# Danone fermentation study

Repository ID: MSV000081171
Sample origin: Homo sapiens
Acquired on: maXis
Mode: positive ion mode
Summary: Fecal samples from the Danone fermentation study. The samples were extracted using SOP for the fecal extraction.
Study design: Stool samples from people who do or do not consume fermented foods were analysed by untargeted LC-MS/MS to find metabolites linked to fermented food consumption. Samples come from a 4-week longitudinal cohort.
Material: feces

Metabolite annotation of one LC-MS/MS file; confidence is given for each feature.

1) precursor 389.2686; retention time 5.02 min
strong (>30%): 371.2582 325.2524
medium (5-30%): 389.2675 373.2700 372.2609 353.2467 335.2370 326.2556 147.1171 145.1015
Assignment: Composition C24H37O4+; not identified further. Class: Steroids and steroid derivatives.
Peak assignments: 145.1015: C11H13+; 147.1171: C11H15+; 325.2524: C23H33O+ loss of CH2O2 + H2O; 335.2370: C24H31O+ loss of 3 H2O; 353.2467: C24H33O2+ loss of 2 H2O; 371.2582: C24H35O3+ loss of H2O; 389.2675: precursor

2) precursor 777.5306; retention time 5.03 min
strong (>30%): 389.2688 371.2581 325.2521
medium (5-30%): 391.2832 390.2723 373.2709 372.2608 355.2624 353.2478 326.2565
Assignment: Composition C48H73O8+; not identified further. Class: Steroids and steroid derivatives.
Peak assignments: 325.2521: C23H33O+; 353.2478: C24H33O2+; 355.2624: C24H35O2+; 371.2581: C24H35O3+; 389.2688: C24H37O4+; 391.2832: C24H39O4+

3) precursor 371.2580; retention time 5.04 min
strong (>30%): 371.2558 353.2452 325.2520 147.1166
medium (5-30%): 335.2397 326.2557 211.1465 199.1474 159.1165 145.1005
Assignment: Composition C24H35O3+; not identified further. Class: Steroids and steroid derivatives.
Peak assignments: 145.1005: C11H13+; 147.1166: C11H15+; 159.1165: C12H15+; 199.1474: C15H19+ loss of C9H16O3; 325.2520: C23H33O+ loss of CH2O2; 371.2558: precursor
Candidates for C24H34O3 [M+H]+, with the chance of each: CC(CCC(=O)O)C1CCC2C3C=CC4C=CCCC4(C)C3CC(=O)C12C (in silico): 0.10; 3-Oxo-5beta-chola-8(14),11-dien-24-oic Acid, CC(CCC(=O)O)C1CCC2=C3CCC4CC(=O)CCC4(C)C3C=CC21C: 0.04; something else: 0.86

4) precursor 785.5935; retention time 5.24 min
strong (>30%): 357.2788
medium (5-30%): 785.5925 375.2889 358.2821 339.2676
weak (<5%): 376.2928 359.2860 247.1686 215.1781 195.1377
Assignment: Composition C48H81O8+; not identified further. Class: Steroids and steroid derivatives.
Peak assignments: 215.1781: C16H23+; 339.2676: C24H35O+; 357.2788: C24H37O2+; 375.2889: C24H39O3+; 785.5925: precursor

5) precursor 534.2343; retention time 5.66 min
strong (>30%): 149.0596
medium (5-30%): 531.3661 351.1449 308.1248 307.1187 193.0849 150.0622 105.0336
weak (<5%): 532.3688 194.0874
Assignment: Composition C27H36NO10+; not identified further. Class: Benzene and substituted derivatives.
Peak assignments: 105.0336: C7H5O+; 149.0596: C9H9O2+; 193.0849: C11H13O3+; 307.1187: C19H17NO3+•

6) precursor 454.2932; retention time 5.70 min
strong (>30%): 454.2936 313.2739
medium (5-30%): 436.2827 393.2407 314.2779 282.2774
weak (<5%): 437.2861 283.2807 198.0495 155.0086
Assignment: Lipid: LPE 16:0 (C21H44NO7P, [M+H]+).
Peak assignments: 313.2739: C19H37O3+ loss of C2H8NO4P; 436.2827: C21H43NO6P+ loss of H2O; 454.2936: precursor

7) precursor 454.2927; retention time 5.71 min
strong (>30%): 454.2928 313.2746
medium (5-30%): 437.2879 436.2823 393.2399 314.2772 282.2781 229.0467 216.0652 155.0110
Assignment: Level 3: LPE 16:0 | C21H44NO7P | [M+H]+.
Peak assignments: 155.0110: C3H8O5P+; 229.0467: C6H14O7P+; 282.2781: C18H36NO+ loss of C3H9O6P; 393.2399: C19H38O6P+ loss of C2H7NO; 436.2823: C21H43NO6P+ loss of H2O; 454.2928: precursor

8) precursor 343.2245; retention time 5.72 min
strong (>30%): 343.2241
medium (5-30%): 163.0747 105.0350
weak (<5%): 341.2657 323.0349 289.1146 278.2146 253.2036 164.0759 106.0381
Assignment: Composition C20H32NaO3+; not identified further.
Peak assignments: 163.0747: C10H11O2+ loss of C10H21NaO; 343.2241: precursor
Candidates for C20H32O3 [M+Na]+, with the chance of each: Grindelic acid, CC1=CCC2C(C)(C)CCCC2(C)C12CCC(C)(CC(=O)O)O2: 0.19; something else: 0.81
